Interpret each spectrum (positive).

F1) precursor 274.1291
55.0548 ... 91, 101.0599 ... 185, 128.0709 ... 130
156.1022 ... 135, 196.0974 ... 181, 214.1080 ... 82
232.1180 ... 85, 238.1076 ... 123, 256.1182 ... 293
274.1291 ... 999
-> Composition C12H20NO6+; not identified further. Retention 1.2 min.
Peak assignments: 55.0548 C4H7+; 101.0599 C5H9O2+; 128.0709 C6H10NO2+; 156.1022 C8H14NO2+; 196.0974 C10H14NO3+ loss of C2H6O3; 214.1080 C10H16NO4+ loss of C2H4O2; 232.1180 C10H18NO5+ loss of C2H2O; 238.1076 C12H16NO4+ loss of 2 H2O; 256.1182 C12H18NO5+ loss of H2O; 274.1291 precursor

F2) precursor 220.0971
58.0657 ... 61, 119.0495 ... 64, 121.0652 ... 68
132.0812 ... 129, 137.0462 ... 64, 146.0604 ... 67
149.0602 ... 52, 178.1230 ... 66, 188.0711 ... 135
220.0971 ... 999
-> Composition C12H14NO3+; not identified further. Retention 1.2 min.
Peak assignments: 58.0657 C3H8N+; 119.0495 C8H7O+; 121.0652 C8H9O+ loss of C4H5NO2; 132.0812 C9H10N+ loss of C3H4O3; 146.0604 C9H8NO+ loss of C3H6O2; 149.0602 C9H9O2+ loss of C3H5NO; 188.0711 C11H10NO2+ loss of CH4O; 220.0971 precursor

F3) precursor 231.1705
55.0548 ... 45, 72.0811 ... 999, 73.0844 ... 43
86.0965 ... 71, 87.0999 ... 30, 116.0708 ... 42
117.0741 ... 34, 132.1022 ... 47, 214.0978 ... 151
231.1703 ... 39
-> Likely formula C11H22N2O3 ([M+H]+, ion C11H23N2O3+). Class: Carboxylic acids and derivatives. Retention 1.2 min.
Peak assignments: 55.0548 C4H7+; 72.0811 C4H10N+; 86.0965 C5H12N+; 116.0708 C5H10NO2+; 132.1022 C6H14NO2+ loss of C5H9NO; 231.1703 precursor
Ranked candidates for C11H22N2O3 [M+H]+: Valylleucine, CC(C)CC(NC(=O)C(N)C(C)C)C(=O)O: 0.08; ValylIsoleucine, CCC(C)C(NC(=O)C(N)C(C)C)C(=O)O: 0.05; something else: 0.87

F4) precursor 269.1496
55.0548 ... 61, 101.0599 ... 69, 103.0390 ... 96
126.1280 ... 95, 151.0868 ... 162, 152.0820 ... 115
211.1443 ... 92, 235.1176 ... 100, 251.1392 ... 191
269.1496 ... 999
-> Composition C13H21N2O4+; not identified further. Another ion of the same compound would help confirm this. Retention 0.9 min.
Peak assignments: 55.0548 C4H7+; 101.0599 C5H9O2+; 103.0390 C4H7O3+; 126.1280 C8H16N+; 151.0868 C8H11N2O+; 211.1443 C11H19N2O2+ loss of C2H2O2; 251.1392 C13H19N2O3+ loss of H2O; 269.1496 precursor

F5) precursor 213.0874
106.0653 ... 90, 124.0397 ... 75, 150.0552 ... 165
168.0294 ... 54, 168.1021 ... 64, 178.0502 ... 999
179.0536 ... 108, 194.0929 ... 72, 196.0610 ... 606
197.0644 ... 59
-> Likely formula C9H9NO4 ([M+NH4]+, ion C9H13N2O4+). Retention 1.1 min.
Peak assignments: 106.0653 C7H8N+; 124.0397 C6H6NO2+ loss of C3H7NO2; 150.0552 C8H8NO2+ loss of CH5NO2; 168.0294 C7H6NO4+ loss of C2H7N; 178.0502 C9H8NO3+ loss of H2O + NH3; 196.0610 C9H10NO4+ loss of NH3

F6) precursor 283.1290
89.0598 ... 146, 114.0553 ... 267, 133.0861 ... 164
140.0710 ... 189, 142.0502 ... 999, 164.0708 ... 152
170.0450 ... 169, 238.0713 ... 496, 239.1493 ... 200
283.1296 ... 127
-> Composition C13H19N2O5+; not identified further. Retention 1.1 min.
Peak assignments: 89.0598 C4H9O2+; 114.0553 C5H8NO2+; 133.0861 C6H13O3+; 140.0710 C7H10NO2+; 142.0502 C6H8NO3+; 164.0708 C9H10NO2+; 170.0450 C7H8NO4+; 238.0713 C11H12NO5+ loss of C2H7N; 283.1296 precursor

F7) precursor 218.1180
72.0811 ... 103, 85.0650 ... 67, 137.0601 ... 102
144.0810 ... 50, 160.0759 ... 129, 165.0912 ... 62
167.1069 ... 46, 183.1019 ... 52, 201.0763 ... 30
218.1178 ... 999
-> Composition C13H16NO2+; not identified further. Retention 1.5 min.
Peak assignments: 72.0811 C4H10N+; 85.0650 C5H9O+; 137.0601 C8H9O2+ loss of C5H7N; 144.0810 C10H10N+ loss of C3H6O2; 160.0759 C10H10NO+ loss of C3H6O; 165.0912 C10H13O2+ loss of C3H3N; 218.1178 precursor

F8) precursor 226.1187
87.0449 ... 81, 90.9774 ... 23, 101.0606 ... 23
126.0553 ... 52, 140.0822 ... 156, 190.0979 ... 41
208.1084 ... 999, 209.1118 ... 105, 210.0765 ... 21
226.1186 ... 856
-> Likely formula C10H15N3O3 ([M+H]+, ion C10H16N3O3+). Retention 1.3 min.
Peak assignments: 87.0449 C4H7O2+; 126.0553 C6H8NO2+; 140.0822 C6H10N3O+ loss of C4H6O2; 190.0979 C10H12N3O+ loss of 2 H2O; 208.1084 C10H14N3O2+ loss of H2O; 226.1186 precursor
Ranked candidates for C10H15N3O3 [M+H]+: O=C(O)CCCn1nc2n(c1=O)CCCC2: 0.07; 4-[(4-methoxy-6-methylpyrimidin-2-yl)amino]butanoic acid, COc1cc(C)nc(NCCCC(=O)O)n1: 0.07; something else: 0.86

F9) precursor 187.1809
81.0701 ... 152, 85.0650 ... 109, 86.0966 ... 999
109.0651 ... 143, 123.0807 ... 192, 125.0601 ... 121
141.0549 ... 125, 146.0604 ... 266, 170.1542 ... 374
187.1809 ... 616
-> Likely formula C10H22N2O ([M+H]+, ion C10H23N2O+). Class: Carboximidic acids and derivatives. Retention 1.1 min.
Peak assignments: 81.0701 C6H9+; 85.0650 C5H9O+; 86.0966 C5H12N+; 170.1542 C10H20NO+ loss of NH3; 187.1809 precursor

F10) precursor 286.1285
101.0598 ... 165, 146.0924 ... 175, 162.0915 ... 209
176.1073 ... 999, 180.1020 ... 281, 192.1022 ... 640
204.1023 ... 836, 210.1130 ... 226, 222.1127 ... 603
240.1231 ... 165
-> Likely formula C13H19NO6 ([M+H]+, ion C13H20NO6+). Retention 1.3 min.
Peak assignments: 101.0598 C5H9O2+; 162.0915 C10H12NO+; 176.1073 C11H14NO+; 180.1020 C10H14NO2+; 192.1022 C11H14NO2+ loss of C2H6O4; 204.1023 C12H14NO2+ loss of CH6O4; 210.1130 C11H16NO3+ loss of C2H4O3; 222.1127 C12H16NO3+ loss of CH2O2 + H2O; 240.1231 C12H18NO4+ loss of CH2O2

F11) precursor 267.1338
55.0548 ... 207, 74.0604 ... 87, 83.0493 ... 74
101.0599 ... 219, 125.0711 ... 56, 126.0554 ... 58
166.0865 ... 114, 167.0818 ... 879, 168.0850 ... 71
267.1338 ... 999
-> Best ion formula, uncertain: C13H19N2O4+. Retention 1.1 min.
Peak assignments: 55.0548 C4H7+; 74.0604 C3H8NO+; 83.0493 C5H7O+; 101.0599 C5H9O2+; 125.0711 C6H9N2O+; 126.0554 C6H8NO2+; 166.0865 C9H12NO2+; 167.0818 C8H11N2O2+; 267.1338 precursor

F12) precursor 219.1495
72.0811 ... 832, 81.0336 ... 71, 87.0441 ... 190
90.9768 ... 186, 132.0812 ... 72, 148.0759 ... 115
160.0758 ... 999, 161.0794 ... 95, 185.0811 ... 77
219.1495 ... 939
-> Likely formula C13H18N2O ([M+H]+, ion C13H19N2O+). Class: Indoles and derivatives. Retention 1.5 min.
Peak assignments: 72.0811 C4H10N+; 81.0336 C5H5O+; 132.0812 C9H10N+ loss of C4H9NO; 148.0759 C9H10NO+ loss of C4H9N; 160.0758 C10H10NO+ loss of C3H9N; 219.1495 precursor
Ranked candidates for C13H18N2O [M+H]+: N-despropyl ropinirole, CCCNCCc1cccc2c1CC(=O)N2: 0.13; something else: 0.87

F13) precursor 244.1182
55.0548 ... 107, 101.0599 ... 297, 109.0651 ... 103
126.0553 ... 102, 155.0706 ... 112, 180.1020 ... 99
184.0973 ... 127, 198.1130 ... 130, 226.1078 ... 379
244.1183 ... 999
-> Composition C11H18NO5+; not identified further. Retention 1.4 min.
Peak assignments: 55.0548 C4H7+; 101.0599 C5H9O2+; 109.0651 C7H9O+; 126.0553 C6H8NO2+; 155.0706 C8H11O3+ loss of C3H7NO2; 180.1020 C10H14NO2+ loss of CH2O2 + H2O; 184.0973 C9H14NO3+ loss of C2H4O2; 198.1130 C10H16NO3+ loss of CH2O2; 226.1078 C11H16NO4+ loss of H2O; 244.1183 precursor
Ranked candidates for C11H17NO5 [M+H]+: CC(C)C(NC(=O)CC=CCC(=O)O)C(=O)O (in silico): 0.07; 2-(cyclobutanecarbonylamino)hexanedioic acid, O=C(O)CCCC(NC(=O)C1CCC1)C(=O)O: 0.05; something else: 0.88

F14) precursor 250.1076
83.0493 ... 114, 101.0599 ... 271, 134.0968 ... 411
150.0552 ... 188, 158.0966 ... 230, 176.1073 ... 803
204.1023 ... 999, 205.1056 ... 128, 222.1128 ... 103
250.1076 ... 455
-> Composition C13H16NO4+; not identified further. Retention 1.3 min.
Peak assignments: 83.0493 C5H7O+; 101.0599 C5H9O2+; 134.0968 C9H12N+; 150.0552 C8H8NO2+; 158.0966 C11H12N+ loss of C2H4O4; 176.1073 C11H14NO+ loss of C2H2O3; 204.1023 C12H14NO2+ loss of CH2O2; 222.1128 C12H16NO3+ loss of CO; 250.1076 precursor

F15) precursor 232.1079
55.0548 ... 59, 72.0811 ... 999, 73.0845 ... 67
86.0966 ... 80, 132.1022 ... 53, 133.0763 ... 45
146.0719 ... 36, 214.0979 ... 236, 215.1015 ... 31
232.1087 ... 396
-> Best ion formula, uncertain: C12H14N3O2+. Retention 1.2 min.
Peak assignments: 55.0548 C4H7+; 72.0811 C4H10N+; 133.0763 C8H9N2+ loss of C4H5NO2; 214.0979 C12H12N3O+ loss of H2O; 232.1087 precursor

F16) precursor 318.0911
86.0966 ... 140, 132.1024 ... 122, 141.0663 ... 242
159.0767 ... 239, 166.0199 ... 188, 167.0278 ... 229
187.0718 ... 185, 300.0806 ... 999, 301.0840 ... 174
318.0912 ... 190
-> Likely formula C15H15N3O3S ([M+H]+, ion C15H16N3O3S+). Class: Benzimidazoles. Retention 0.9 min.
Peak assignments: 141.0663 C6H9N2O2+; 159.0767 C6H11N2O3+; 166.0199 C7H6N2OS+•; 167.0278 C7H7N2OS+; 300.0806 C15H14N3O2S+ loss of H2O; 318.0912 precursor
Ranked candidates for C15H15N3O3S [M+H]+: Cc1c(CSc2nc3ccc(O)cc3[nH]2)[nH]cc(CO)c1=O (in silico): 0.10; something else: 0.90

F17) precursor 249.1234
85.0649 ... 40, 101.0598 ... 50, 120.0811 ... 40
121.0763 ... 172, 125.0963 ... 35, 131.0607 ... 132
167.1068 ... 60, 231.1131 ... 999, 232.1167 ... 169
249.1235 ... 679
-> Best ion formula, uncertain: C13H17N2O3+. Retention 1.5 min.
Peak assignments: 85.0649 C5H9O+; 101.0598 C5H9O2+; 120.0811 C8H10N+; 121.0763 C7H9N2+; 131.0607 C8H7N2+; 167.1068 C10H15O2+ loss of C3H2N2O; 231.1131 C13H15N2O2+ loss of H2O; 249.1235 precursor

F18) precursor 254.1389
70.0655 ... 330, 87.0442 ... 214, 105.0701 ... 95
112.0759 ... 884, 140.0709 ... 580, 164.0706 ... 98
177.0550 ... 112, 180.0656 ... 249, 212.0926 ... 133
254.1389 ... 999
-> Likely formula C13H19NO4 ([M+H]+, ion C13H20NO4+). Retention 1.5 min.
Peak assignments: 70.0655 C4H8N+; 87.0442 C4H7O2+; 105.0701 C8H9+; 112.0759 C6H10NO+; 140.0709 C7H10NO2+; 164.0706 C9H10NO2+ loss of C4H10O2; 177.0550 C10H9O3+ loss of C3H11NO; 180.0656 C9H10NO3+ loss of C4H10O; 212.0926 C10H14NO4+ loss of C3H6; 254.1389 precursor
Ranked candidates for C13H19NO4 [M+H]+: Hantzsch ester, CCOC(=O)C1=C(C)NC(C)=C(C(=O)OCC)C1: 0.14; 1-(2-cyclohexyl-2-oxoacetyl)pyrrolidine-2-carboxylic acid, O=C(C(=O)N1CCCC1C(=O)O)C1CCCCC1: 0.04; Cladosporiumin D, CC(C)=C1NC(=O)C(O)(CC=CCC(C)O)C1=O: 0.03; Cladosporiumin N, CC(O)CC=CC(O)=C1C(=O)NC(C(C)C)C1=O: 0.03; something else: 0.76

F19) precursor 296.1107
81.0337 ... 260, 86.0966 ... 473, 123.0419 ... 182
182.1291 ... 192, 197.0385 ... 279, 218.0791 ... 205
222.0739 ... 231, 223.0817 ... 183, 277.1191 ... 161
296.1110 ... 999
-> Composition C12H19NNaO6+; not identified further. Another ion of the same compound would help confirm this. Retention 1.2 min.
Peak assignments: 81.0337 C5H5O+; 86.0966 C5H12N+; 123.0419 C5H8NaO2+; 218.0791 C10H13NNaO3+ loss of C2H6O3; 222.0739 C9H13NNaO4+ loss of C3H6O2; 296.1110 precursor

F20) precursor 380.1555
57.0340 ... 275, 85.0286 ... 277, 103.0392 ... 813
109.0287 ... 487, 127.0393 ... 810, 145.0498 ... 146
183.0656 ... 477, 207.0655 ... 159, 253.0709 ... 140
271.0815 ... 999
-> Likely formula C15H22O10 ([M+NH4]+, ion C15H26NO10+). Retention 1.0 min.
Peak assignments: 57.0340 C3H5O+; 85.0286 C4H5O2+; 103.0392 C4H7O3+; 109.0287 C6H5O2+; 127.0393 C6H7O3+; 145.0498 C6H9O4+; 183.0656 C9H11O4+; 207.0655 C11H11O4+; 253.0709 C12H13O6+; 271.0815 C12H15O7+

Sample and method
Source: Homo sapiens
Mass spectrometer: Q Exactive
Study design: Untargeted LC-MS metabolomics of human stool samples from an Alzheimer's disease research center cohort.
Material: stool
Project: U19 Stanford ADRC Samples
Repository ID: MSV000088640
